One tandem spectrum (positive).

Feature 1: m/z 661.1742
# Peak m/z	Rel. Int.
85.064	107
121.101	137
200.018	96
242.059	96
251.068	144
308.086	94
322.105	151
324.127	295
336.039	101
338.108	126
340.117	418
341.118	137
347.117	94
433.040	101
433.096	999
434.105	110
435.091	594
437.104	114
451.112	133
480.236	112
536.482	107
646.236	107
Composition C29H34NaO16+; not identified further. Estimated probability 0.97. Observed at 548 s.
Annotated peaks: 437.104 = C18H22NaO11+ | 434.105 = C17H22O13+• | 433.040 = C19H13O12+ | 347.117 = C11H23O12+ | 340.117 = C16H20O8+• | 322.105 = C16H18O7+• | 251.068 = C14H12NaO3+ | 121.101 = C9H13+

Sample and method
Sample origin: Citrus sinensis
Instrument: maXis 4G
Preparation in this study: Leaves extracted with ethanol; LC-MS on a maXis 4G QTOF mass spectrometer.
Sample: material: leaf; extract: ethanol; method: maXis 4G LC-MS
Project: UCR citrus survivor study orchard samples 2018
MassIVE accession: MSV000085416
